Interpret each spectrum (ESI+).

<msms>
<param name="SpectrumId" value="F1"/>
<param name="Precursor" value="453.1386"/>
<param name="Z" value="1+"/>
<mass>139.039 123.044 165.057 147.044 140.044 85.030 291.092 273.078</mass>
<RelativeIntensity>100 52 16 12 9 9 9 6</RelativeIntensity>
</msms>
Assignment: C21H25O11+; most likely C21H24O11 as [M+H]+. No structure assigned. Likely class: Flavonoids. (p = 0.98). Observed at 1.6 min.
Candidates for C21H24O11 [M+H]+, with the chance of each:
  Catechin 7-O-glucopyranoside, OCC1OC(Oc2cc(O)c3c(c2)OC(c2ccc(O)c(O)c2)C(O)C3)C(O)C(O)C1O 0.50
  Catechin-5-O-glucoside, OCC1OC(Oc2cc(O)cc3c2CC(O)C(c2ccc(O)c(O)c2)O3)C(O)C(O)C1O 0.17
  Catechin 4'-O-glucopyranoside, OCC1OC(Oc2ccc(C3Oc4cc(O)cc(O)c4CC3O)cc2O)C(O)C(O)C1O 0.07
  Catechin 3'-glucoside, OCC1OC(Oc2cc(C3Oc4cc(O)cc(O)c4CC3O)ccc2O)C(O)C(O)C1O 0.05
  other 0.21
Annotated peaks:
  m/z 123.044 C7H7O2+
  m/z 139.039 C7H7O3+
  m/z 147.044 C9H7O2+

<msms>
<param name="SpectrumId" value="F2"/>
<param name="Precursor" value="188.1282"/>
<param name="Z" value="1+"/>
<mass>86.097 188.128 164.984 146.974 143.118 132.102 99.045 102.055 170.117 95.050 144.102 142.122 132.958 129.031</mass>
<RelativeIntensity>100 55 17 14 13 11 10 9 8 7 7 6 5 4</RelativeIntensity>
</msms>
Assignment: Composition C9H18NO3+; not identified further. Likely class: Carboxylic acids and derivatives. (p = 1.00). Observed at 0.5 min.
Annotated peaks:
  m/z 86.097 C5H12N+ (loss of C4H6O3)
  m/z 95.050 C6H7O+ (loss of C3H11NO2)
  m/z 99.045 C5H7O2+ (loss of C4H11NO)
  m/z 102.055 C4H8NO2+ (loss of C5H10O)
  m/z 132.102 C6H14NO2+ (loss of C3H4O)
  m/z 142.122 C8H16NO+ (loss of CH2O2)
  m/z 144.102 C7H14NO2+ (loss of C2H4O)
  m/z 170.117 C9H16NO2+ (loss of H2O)
  m/z 188.128 C9H18NO3+ precursor

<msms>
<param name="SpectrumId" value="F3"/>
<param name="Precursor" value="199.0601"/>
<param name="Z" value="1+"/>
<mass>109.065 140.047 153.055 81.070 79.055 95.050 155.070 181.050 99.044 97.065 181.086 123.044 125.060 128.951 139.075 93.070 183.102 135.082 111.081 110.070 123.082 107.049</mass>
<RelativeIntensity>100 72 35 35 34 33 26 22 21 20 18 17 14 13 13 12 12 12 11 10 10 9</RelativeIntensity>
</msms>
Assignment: C9H11O5+; most likely C9H10O5 as [M+H]+. No structure assigned. (p = 1.00). Observed at 1.7 min.
Candidates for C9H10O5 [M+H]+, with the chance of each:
  Syringic acid, COc1cc(C(=O)O)cc(OC)c1O 0.27
  3,4,5-trihydroxy-2,6-dimethylbenzoic acid, Cc1c(O)c(O)c(O)c(C)c1C(=O)O 0.06
  3-Hydroxy-4,5-dimethoxybenzoic acid, COc1cc(C(=O)O)cc(O)c1OC 0.05
  O=C(O)C1C2CCC3(COC(=O)C13)O2 0.04
  other 0.58
Annotated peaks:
  m/z 79.055 C6H7+ (loss of C3H4O5)
  m/z 81.070 C6H9+ (loss of C3H2O5)
  m/z 93.070 C7H9+ (loss of C2H2O5)
  m/z 95.050 C6H7O+ (loss of C3H4O4)
  m/z 97.065 C6H9O+ (loss of C3H2O4)
  m/z 99.044 C5H7O2+ (loss of C4H4O3)
  m/z 107.049 C7H7O+ (loss of C2H4O4)
  m/z 109.065 C7H9O+ (loss of C2H2O4)
  m/z 111.081 C7H11O+ (loss of C2O4)
  m/z 123.044 C7H7O2+ (loss of C2H4O3)
  m/z 125.060 C7H9O2+ (loss of C2H2O3)
  m/z 140.047 C7H8O3+•
  m/z 153.055 C8H9O3+ (loss of CH2O2)
  m/z 155.070 C8H11O3+ (loss of CO2)
  m/z 181.050 C9H9O4+ (loss of H2O)

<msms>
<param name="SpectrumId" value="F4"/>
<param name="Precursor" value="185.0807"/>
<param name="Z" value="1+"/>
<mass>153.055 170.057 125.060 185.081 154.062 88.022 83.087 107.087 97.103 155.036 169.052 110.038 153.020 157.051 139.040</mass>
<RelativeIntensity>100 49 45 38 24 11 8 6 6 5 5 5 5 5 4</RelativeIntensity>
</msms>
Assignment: C9H13O4+; most likely C9H12O4 as [M+H]+. No structure assigned. Likely class: Phenols. (p = 0.99). Observed at 0.1 min.
Annotated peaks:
  m/z 125.060 C7H9O2+ (loss of C2H4O2)
  m/z 139.040 C7H7O3+ (loss of C2H6O)
  m/z 153.055 C8H9O3+ (loss of CH4O)
  m/z 154.062 C8H10O3+•
  m/z 170.057 C8H10O4+•
  m/z 185.081 C9H13O4+ precursor

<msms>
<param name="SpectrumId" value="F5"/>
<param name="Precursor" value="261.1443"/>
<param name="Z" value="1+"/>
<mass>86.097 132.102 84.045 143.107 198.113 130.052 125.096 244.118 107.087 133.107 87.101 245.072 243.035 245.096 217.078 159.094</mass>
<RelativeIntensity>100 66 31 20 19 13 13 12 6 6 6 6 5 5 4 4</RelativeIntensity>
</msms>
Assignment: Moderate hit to gamma-Glutamylleucine, N(C(=O)CCC(N)C(=O)O)C(CC(C)C)C(=O)O; C11H20N2O5 as [M+H]+. The formula is firmer than the structure. (Organic acids and derivatives > Carboxylic acids and derivatives). Observed at 1.1 min.
Annotated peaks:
  m/z 84.045 C4H6NO+ (loss of C7H15NO4)
  m/z 86.097 C5H12N+ (loss of C6H9NO5)
  m/z 132.102 C6H14NO2+ (loss of C5H7NO3)
  m/z 198.113 C10H16NO3+ (loss of CH5NO2)
  m/z 244.118 C11H18NO5+ (loss of NH3)

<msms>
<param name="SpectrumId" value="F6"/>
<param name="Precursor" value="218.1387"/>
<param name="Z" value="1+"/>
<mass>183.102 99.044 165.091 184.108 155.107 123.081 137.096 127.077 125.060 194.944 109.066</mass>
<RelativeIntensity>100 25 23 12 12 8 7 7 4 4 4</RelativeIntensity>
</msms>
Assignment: C10H20NO4+; most likely C10H16O4 as [M+NH4]+. No structure assigned. (p = 0.99). Observed at 1.6 min.
Candidates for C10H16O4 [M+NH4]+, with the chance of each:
  6,9-dioxo-decanoic acid, CC(=O)CCC(=O)CCCCC(=O)O 0.18
  other 0.82
Annotated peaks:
  m/z 99.044 C5H7O2+ (loss of C5H13NO2)
  m/z 125.060 C7H9O2+ (loss of C3H11NO2)
  m/z 137.096 C9H13O+ (loss of CH7NO3)
  m/z 155.107 C9H15O2+ (loss of CH5NO2)
  m/z 165.091 C10H13O2+ (loss of 2 H2O + NH3)
  m/z 183.102 C10H15O3+ (loss of H2O + NH3)

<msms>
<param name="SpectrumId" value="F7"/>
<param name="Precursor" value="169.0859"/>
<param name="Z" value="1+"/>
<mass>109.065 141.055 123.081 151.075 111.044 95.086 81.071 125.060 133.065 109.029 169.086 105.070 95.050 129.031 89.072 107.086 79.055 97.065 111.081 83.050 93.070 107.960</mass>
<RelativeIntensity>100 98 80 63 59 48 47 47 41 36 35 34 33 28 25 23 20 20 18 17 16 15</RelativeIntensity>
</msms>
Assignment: Composition C9H13O3+; not identified further. (p = 1.00). Observed at 1.2 min.
Annotated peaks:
  m/z 79.055 C6H7+ (loss of C3H6O3)
  m/z 81.071 C6H9+ (loss of C3H4O3)
  m/z 83.050 C5H7O+ (loss of C4H6O2)
  m/z 93.070 C7H9+ (loss of C2H4O3)
  m/z 95.050 C6H7O+ (loss of C3H6O2)
  m/z 95.086 C7H11+ (loss of C2H2O3)
  m/z 97.065 C6H9O+ (loss of C3H4O2)
  m/z 105.070 C8H9+ (loss of CH2O2 + H2O)
  m/z 107.086 C8H11+ (loss of CH2O3)
  m/z 109.029 C6H5O2+ (loss of C3H8O)
  m/z 109.065 C7H9O+ (loss of C2H4O2)
  m/z 111.044 C6H7O2+ (loss of C3H6O)
  m/z 111.081 C7H11O+ (loss of C2H2O2)
  m/z 125.060 C7H9O2+ (loss of C2H4O)
  m/z 133.065 C9H9O+ (loss of 2 H2O)
  m/z 141.055 C7H9O3+ (loss of C2H4)
  m/z 151.075 C9H11O2+ (loss of H2O)
  m/z 169.086 C9H13O3+ precursor

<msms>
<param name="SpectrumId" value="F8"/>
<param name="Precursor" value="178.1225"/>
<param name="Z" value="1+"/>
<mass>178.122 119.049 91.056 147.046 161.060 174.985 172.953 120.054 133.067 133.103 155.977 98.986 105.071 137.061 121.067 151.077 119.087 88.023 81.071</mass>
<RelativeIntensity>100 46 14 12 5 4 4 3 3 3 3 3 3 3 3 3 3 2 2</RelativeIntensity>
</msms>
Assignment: Composition C11H16NO+; not identified further. (p = 0.94). Observed at 1.2 min.
Annotated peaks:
  m/z 119.049 C8H7O+ (loss of C3H9N)
  m/z 178.122 C11H16NO+ precursor

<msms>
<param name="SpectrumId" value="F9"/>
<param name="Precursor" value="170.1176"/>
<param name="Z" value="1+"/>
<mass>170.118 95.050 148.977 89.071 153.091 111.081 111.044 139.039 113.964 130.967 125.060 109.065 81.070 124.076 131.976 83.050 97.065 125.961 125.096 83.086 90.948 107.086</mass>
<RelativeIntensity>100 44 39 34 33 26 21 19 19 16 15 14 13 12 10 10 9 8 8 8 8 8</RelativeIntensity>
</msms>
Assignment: Composition C9H16NO2+; not identified further. May be an in-source fragment. (p = 1.00). Observed at 0.6 min.
Annotated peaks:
  m/z 81.070 C6H9+ (loss of C3H7NO2)
  m/z 83.050 C5H7O+ (loss of C4H9NO)
  m/z 83.086 C6H11+ (loss of C3H5NO2)
  m/z 95.050 C6H7O+ (loss of C3H9NO)
  m/z 97.065 C6H9O+ (loss of C3H7NO)
  m/z 107.086 C8H11+ (loss of CH5NO2)
  m/z 109.065 C7H9O+ (loss of C2H7NO)
  m/z 111.044 C6H7O2+ (loss of C3H9N)
  m/z 111.081 C7H11O+ (loss of C2H5NO)
  m/z 124.076 C7H10NO+ (loss of C2H6O)
  m/z 125.060 C7H9O2+ (loss of C2H7N)
  m/z 153.091 C9H13O2+ (loss of NH3)
  m/z 170.118 C9H16NO2+ precursor

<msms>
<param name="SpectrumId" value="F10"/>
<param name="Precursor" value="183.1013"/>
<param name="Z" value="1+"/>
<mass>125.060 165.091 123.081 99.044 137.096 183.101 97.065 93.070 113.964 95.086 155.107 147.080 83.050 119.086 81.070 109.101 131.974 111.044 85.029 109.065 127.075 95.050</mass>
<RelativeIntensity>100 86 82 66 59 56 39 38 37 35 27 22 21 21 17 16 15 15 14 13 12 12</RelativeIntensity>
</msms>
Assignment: Composition C10H15O3+; not identified further. (p = 1.00). Observed at 1.4 min.
Annotated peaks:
  m/z 81.070 C6H9+ (loss of C4H6O3)
  m/z 83.050 C5H7O+ (loss of C5H8O2)
  m/z 85.029 C4H5O2+ (loss of C6H10O)
  m/z 93.070 C7H9+ (loss of C3H6O3)
  m/z 95.050 C6H7O+ (loss of C4H8O2)
  m/z 95.086 C7H11+ (loss of C3H4O3)
  m/z 97.065 C6H9O+ (loss of C4H6O2)
  m/z 99.044 C5H7O2+ (loss of C5H8O)
  m/z 109.065 C7H9O+ (loss of C3H6O2)
  m/z 109.101 C8H13+ (loss of C2H2O3)
  m/z 111.044 C6H7O2+ (loss of C4H8O)
  m/z 119.086 C9H11+ (loss of CH2O2 + H2O)
  m/z 125.060 C7H9O2+ (loss of C3H6O)
  m/z 127.075 C7H11O2+ (loss of C3H4O)
  m/z 137.096 C9H13O+ (loss of CH2O2)
  m/z 147.080 C10H11O+ (loss of 2 H2O)
  m/z 155.107 C9H15O2+ (loss of CO)
  m/z 165.091 C10H13O2+ (loss of H2O)
  m/z 183.101 C10H15O3+ precursor

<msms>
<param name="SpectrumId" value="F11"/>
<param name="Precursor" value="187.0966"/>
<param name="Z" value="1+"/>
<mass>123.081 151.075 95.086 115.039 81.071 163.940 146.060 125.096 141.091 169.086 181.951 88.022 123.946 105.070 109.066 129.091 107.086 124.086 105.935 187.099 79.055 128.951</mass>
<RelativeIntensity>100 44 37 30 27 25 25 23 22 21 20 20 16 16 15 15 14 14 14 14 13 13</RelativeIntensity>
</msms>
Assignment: C9H15O4+; most likely C9H14O4 as [M+H]+. No structure assigned. (p = 0.92). Observed at 1.5 min.
Annotated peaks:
  m/z 79.055 C6H7+ (loss of C3H8O4)
  m/z 81.071 C6H9+ (loss of C3H6O4)
  m/z 95.086 C7H11+ (loss of C2H4O4)
  m/z 105.070 C8H9+ (loss of CH6O4)
  m/z 107.086 C8H11+ (loss of CH4O4)
  m/z 115.039 C5H7O3+ (loss of C4H8O)
  m/z 129.091 C7H13O2+ (loss of C2H2O2)
  m/z 141.091 C8H13O2+ (loss of CH2O2)
  m/z 151.075 C9H11O2+ (loss of 2 H2O)
  m/z 169.086 C9H13O3+ (loss of H2O)
  m/z 187.099 C9H15O4+ precursor

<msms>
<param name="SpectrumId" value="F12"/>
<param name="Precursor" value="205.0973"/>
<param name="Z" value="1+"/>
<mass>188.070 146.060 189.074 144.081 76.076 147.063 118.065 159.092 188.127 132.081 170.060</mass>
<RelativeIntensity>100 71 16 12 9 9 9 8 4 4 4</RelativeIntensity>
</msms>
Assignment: C11H12N2O2, seen as [M+H]+. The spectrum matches Tryptophan, NC(Cc1c[nH]c2ccccc12)C(=O)O (MSI level 2). Could also be O=C(O)CNCc1c[nH]c2ccccc12. (Organoheterocyclic compounds > Indoles and derivatives). Observed at 1.0 min.
Annotated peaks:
  m/z 118.065 C8H8N+ (loss of C3H5NO2)
  m/z 132.081 C9H10N+ (loss of C2H3NO2)
  m/z 144.081 C10H10N+ (loss of CH3NO2)
  m/z 146.060 C9H8NO+ (loss of C2H5NO)
  m/z 159.092 C10H11N2+ (loss of CH2O2)
  m/z 170.060 C11H8NO+ (loss of H2O + NH3)
  m/z 188.070 C11H10NO2+ (loss of NH3)

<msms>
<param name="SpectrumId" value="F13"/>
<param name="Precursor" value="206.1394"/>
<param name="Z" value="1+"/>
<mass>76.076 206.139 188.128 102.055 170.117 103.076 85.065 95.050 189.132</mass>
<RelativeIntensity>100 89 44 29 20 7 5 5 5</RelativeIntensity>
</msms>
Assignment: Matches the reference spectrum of Dexpanthenol. Formula C9H19NO4, ion [M+H]+, structure CC(C)(CO)C(O)C(=O)NCCCO. Belongs to Fatty Acyls. Observed at 0.5 min.
Annotated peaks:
  m/z 76.076 C3H10NO+ (loss of C6H10O3)
  m/z 85.065 C5H9O+ (loss of C4H11NO3)
  m/z 95.050 C6H7O+ (loss of C3H13NO3)
  m/z 102.055 C4H8NO2+ (*C(=O)NCCCO)
  m/z 103.076 C5H11O2+ (*C(O)C(C)(C)CO)
  m/z 170.117 C9H16NO2+ (loss of 2 H2O)
  m/z 188.128 C9H18NO3+ (loss of H2O)
  m/z 206.139 C9H20NO4+ precursor

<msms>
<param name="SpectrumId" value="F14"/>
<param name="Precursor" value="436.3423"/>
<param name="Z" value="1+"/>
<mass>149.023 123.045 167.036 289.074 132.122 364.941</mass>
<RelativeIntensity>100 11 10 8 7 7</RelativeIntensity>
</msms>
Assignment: Composition C26H46NO4+; not identified further. Likely class: Benzene and substituted derivatives. (p = 0.92). Observed at 1.4 min.
Candidates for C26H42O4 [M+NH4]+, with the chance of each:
  Dinonyl phthalate, CCCCCCCCCOC(=O)c1ccccc1C(=O)OCCCCCCCCC 0.16
  2-octadecoxycarbonylbenzoic acid, CCCCCCCCCCCCCCCCCCOC(=O)c1ccccc1C(=O)O 0.08
  2-(16-methylheptadecan-7-yloxycarbonyl)benzoic acid, CCCCCCC(CCCCCCCCC(C)C)OC(=O)c1ccccc1C(=O)O 0.06
  2-(2-methylheptadecan-4-yloxycarbonyl)benzoic acid, CCCCCCCCCCCCCC(CC(C)C)OC(=O)c1ccccc1C(=O)O 0.04
  Octyl decyl phthalate, CCCCCCCCCCOC(=O)c1ccccc1C(=O)OCCCCCCCC 0.04
  other 0.62
Annotated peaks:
  m/z 123.045 C7H7O2+
  m/z 149.023 C8H5O3+

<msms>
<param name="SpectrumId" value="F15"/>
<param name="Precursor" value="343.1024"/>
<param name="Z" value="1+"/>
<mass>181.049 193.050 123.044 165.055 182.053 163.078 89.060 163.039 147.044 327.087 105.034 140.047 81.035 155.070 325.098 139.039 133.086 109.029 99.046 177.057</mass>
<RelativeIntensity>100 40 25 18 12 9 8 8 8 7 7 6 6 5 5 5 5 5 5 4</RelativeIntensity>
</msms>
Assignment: Composition C15H19O9+; not identified further. (p = 0.99). Observed at 1.7 min.
Annotated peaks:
  m/z 89.060 C4H9O2+
  m/z 105.034 C7H5O+
  m/z 109.029 C6H5O2+
  m/z 123.044 C7H7O2+
  m/z 133.086 C6H13O3+
  m/z 139.039 C7H7O3+
  m/z 147.044 C9H7O2+ (loss of C6H12O7)
  m/z 155.070 C8H11O3+ (loss of C7H8O6)
  m/z 163.039 C9H7O3+ (loss of C6H12O6)
  m/z 165.055 C9H9O3+ (loss of C6H10O6)
  m/z 181.049 C9H9O4+ (loss of C6H10O5)
  m/z 193.050 C10H9O4+ (loss of C5H10O5)

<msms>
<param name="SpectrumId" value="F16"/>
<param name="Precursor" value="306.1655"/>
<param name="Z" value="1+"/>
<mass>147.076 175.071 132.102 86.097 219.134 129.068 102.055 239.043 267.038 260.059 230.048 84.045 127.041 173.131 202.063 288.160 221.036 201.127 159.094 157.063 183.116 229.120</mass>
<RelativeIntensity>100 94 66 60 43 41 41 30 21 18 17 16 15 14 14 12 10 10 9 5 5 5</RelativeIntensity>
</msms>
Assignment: C12H24N3O6+; most likely C12H23N3O6 as [M+H]+. No structure assigned. Likely class: Polypeptides. (p = 0.95). Observed at 0.7 min.
Candidates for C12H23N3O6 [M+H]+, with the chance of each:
  Ser-Ser-Leu, CC(C)CC(NC(=O)C(CO)NC(=O)C(N)CO)C(=O)O 0.49
  Ser-Ser-Ile, CCC(C)C(NC(=O)C(CO)NC(=O)C(N)CO)C(=O)O 0.10
  other 0.41
Annotated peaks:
  m/z 84.045 C4H6NO+
  m/z 86.097 C5H12N+
  m/z 102.055 C4H8NO2+
  m/z 132.102 C6H14NO2+ (loss of C6H10N2O4)
  m/z 147.076 C5H11N2O3+ (loss of C7H13NO3)
  m/z 175.071 C6H11N2O4+ (loss of C6H13NO2)
  m/z 219.134 C9H19N2O4+ (loss of C3H5NO2)

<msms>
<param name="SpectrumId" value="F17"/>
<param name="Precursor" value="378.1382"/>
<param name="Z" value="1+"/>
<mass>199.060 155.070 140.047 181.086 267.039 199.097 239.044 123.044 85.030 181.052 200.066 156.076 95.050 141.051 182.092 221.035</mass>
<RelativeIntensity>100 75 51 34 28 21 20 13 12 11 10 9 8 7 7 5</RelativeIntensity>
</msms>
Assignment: [M+NH4]+ of C15H20O10: Glucosyringic acid, COc1cc(C(=O)O)cc(OC)c1OC1OC(CO)C(O)C(O)C1O, or an isomer much like it. Likely class: Tannins. (p = 0.93). Observed at 1.0 min.
Candidates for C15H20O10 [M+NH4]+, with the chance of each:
  Glucosyringic acid, COc1cc(C(=O)O)cc(OC)c1OC1OC(CO)C(O)C(O)C1O 0.34
  Benzoic acid + 1O, 2MeO, O-Hex, COc1cc(C(=O)OC2OC(CO)C(O)C(O)C2O)cc(OC)c1O 0.18
  other 0.48
Annotated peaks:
  m/z 123.044 C7H7O2+
  m/z 140.047 C7H8O3+•
  m/z 155.070 C8H11O3+
  m/z 181.052 C12H7NO+•
  m/z 181.086 C10H13O3+ (loss of C5H11NO7)
  m/z 199.060 C9H11O5+ (loss of C6H13NO5)
  m/z 199.097 C10H15O4+ (loss of C5H9NO6)

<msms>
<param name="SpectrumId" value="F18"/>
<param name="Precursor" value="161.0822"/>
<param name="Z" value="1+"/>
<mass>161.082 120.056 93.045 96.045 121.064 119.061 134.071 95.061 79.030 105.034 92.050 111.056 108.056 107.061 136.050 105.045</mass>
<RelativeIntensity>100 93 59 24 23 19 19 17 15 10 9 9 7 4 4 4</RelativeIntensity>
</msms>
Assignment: Composition C8H9N4+; not identified further. (p = 0.97). Observed at 0.1 min.
Annotated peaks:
  m/z 79.030 C4H3N2+ (loss of C4H6N2)
  m/z 92.050 C6H6N+ (loss of C2H3N3)
  m/z 93.045 C5H5N2+ (loss of C3H4N2)
  m/z 95.061 C5H7N2+ (loss of C3H2N2)
  m/z 105.045 C6H5N2+ (loss of C2H4N2)
  m/z 107.061 C6H7N2+ (loss of C2H2N2)
  m/z 108.056 C5H6N3+ (loss of C3H3N)
  m/z 119.061 C7H7N2+ (loss of CH2N2)
  m/z 120.056 C6H6N3+ (loss of C2H3N)
  m/z 121.064 C6H7N3+•
  m/z 134.071 C7H8N3+ (loss of HCN)
  m/z 161.082 C8H9N4+ precursor

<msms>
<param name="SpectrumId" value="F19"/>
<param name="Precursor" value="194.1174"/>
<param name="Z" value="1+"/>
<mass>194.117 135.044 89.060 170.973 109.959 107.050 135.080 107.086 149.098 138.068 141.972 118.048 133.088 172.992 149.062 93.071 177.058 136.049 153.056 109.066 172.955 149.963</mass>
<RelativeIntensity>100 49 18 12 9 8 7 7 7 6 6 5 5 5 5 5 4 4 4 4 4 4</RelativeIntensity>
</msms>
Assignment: Composition C11H16NO2+; not identified further. (p = 1.00). Observed at 0.9 min.
Annotated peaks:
  m/z 107.050 C7H7O+ (loss of C4H9NO)
  m/z 107.086 C8H11+ (loss of C3H5NO2)
  m/z 135.044 C8H7O2+ (loss of C3H9N)
  m/z 135.080 C9H11O+ (loss of C2H5NO)
  m/z 138.068 C8H10O2+•
  m/z 194.117 C11H16NO2+ precursor

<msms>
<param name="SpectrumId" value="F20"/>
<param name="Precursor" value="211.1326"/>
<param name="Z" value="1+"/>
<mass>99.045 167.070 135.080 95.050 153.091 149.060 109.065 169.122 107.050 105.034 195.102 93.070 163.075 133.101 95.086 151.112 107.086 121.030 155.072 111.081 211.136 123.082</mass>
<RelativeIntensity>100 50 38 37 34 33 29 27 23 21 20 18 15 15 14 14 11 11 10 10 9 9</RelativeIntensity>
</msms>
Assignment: Composition C12H19O3+; not identified further. (p = 0.99). Observed at 1.7 min.
Annotated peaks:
  m/z 93.070 C7H9+ (loss of C5H10O3)
  m/z 95.050 C6H7O+ (loss of C6H12O2)
  m/z 95.086 C7H11+ (loss of C5H8O3)
  m/z 99.045 C5H7O2+ (loss of C7H12O)
  m/z 105.034 C7H5O+ (loss of C5H14O2)
  m/z 107.050 C7H7O+ (loss of C5H12O2)
  m/z 107.086 C8H11+ (loss of C4H8O3)
  m/z 109.065 C7H9O+ (loss of C5H10O2)
  m/z 111.081 C7H11O+ (loss of C5H8O2)
  m/z 133.101 C10H13+ (loss of C2H6O3)
  m/z 135.080 C9H11O+ (loss of C3H8O2)
  m/z 149.060 C9H9O2+ (loss of C3H10O)
  m/z 151.112 C10H15O+ (loss of C2H4O2)
  m/z 153.091 C9H13O2+ (loss of C3H6O)
  m/z 163.075 C10H11O2+ (loss of C2H8O)
  m/z 167.070 C9H11O3+ (loss of C3H8)
  m/z 169.122 C10H17O2+ (loss of C2H2O)
  m/z 195.102 C11H15O3+ (loss of CH4)

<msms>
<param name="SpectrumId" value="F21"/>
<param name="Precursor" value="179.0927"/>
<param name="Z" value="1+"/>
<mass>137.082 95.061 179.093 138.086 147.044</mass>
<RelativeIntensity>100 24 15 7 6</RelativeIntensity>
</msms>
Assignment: Tentative composition C8H11N4O+. (p = 0.80). Observed at 0.0 min.
Annotated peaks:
  m/z 95.061 C5H7N2+ (loss of C3H4N2O)
  m/z 137.082 C6H9N4+ (loss of C2H2O)
  m/z 179.093 C8H11N4O+ precursor

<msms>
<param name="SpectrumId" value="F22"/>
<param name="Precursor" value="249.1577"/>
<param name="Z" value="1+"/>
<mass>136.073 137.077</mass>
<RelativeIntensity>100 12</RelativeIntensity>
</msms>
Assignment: Composition C12H22N2NaO2+; not identified further. (p = 0.99). Observed at 1.2 min.
Annotated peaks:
  m/z 136.073 C6H11NNaO+ (loss of C6H11NO)

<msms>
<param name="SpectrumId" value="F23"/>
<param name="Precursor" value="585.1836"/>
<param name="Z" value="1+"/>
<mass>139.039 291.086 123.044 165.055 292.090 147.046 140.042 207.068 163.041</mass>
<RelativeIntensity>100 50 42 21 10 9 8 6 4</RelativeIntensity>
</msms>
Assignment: Composition C26H33O15+; not identified further. Likely class: Flavonoids. (p = 1.00). Observed at 1.6 min.
Annotated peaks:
  m/z 123.044 C7H7O2+
  m/z 139.039 C7H7O3+
  m/z 165.055 C9H9O3+
  m/z 291.086 C15H15O6+

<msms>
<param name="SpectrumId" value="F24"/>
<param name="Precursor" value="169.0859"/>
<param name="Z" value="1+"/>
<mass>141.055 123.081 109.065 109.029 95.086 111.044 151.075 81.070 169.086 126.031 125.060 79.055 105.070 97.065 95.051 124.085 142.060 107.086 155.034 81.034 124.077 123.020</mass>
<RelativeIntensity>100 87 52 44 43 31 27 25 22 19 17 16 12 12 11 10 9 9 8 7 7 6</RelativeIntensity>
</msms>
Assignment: Composition C9H13O3+; not identified further. (p = 1.00). Observed at 1.6 min.
Annotated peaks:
  m/z 79.055 C6H7+ (loss of C3H6O3)
  m/z 81.034 C5H5O+ (loss of C4H8O2)
  m/z 81.070 C6H9+ (loss of C3H4O3)
  m/z 95.086 C7H11+ (loss of C2H2O3)
  m/z 97.065 C6H9O+ (loss of C3H4O2)
  m/z 105.070 C8H9+ (loss of CH2O2 + H2O)
  m/z 107.086 C8H11+ (loss of CH2O3)
  m/z 109.029 C6H5O2+ (loss of C3H8O)
  m/z 109.065 C7H9O+ (loss of C2H4O2)
  m/z 111.044 C6H7O2+ (loss of C3H6O)
  m/z 125.060 C7H9O2+ (loss of C2H4O)
  m/z 126.031 C6H6O3+•
  m/z 141.055 C7H9O3+ (loss of C2H4)
  m/z 151.075 C9H11O2+ (loss of H2O)
  m/z 169.086 C9H13O3+ precursor

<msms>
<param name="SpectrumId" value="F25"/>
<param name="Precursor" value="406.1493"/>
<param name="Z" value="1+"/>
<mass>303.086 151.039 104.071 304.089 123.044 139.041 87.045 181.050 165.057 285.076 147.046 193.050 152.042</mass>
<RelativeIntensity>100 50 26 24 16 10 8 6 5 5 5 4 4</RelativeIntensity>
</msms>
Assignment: C20H24NO8+; most likely C20H23NO8 as [M+H]+. No structure assigned. Likely class: Flavonoids. (p = 0.95). Observed at 1.6 min.
Candidates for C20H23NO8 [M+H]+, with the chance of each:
  O=C(O)CCCNCc1c(O)cc(O)c2c1OC(c1ccc(O)c(O)c1)C(O)C2 (in silico) 0.20
  other 0.80
Annotated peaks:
  m/z 104.071 C4H10NO2+
  m/z 123.044 C7H7O2+
  m/z 151.039 C8H7O3+
  m/z 181.050 C9H9O4+
  m/z 193.050 C10H9O4+
  m/z 285.076 C16H13O5+ (loss of C4H11NO3)
  m/z 303.086 C16H15O6+ (loss of C4H9NO2)

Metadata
Listed for the study as a whole: Homo sapiens, environmental samples
MS platform: Orbitrap (Q-Exactive)
Preparation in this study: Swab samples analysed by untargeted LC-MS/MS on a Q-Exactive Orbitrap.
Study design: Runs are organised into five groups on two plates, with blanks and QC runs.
Run details: material: swab
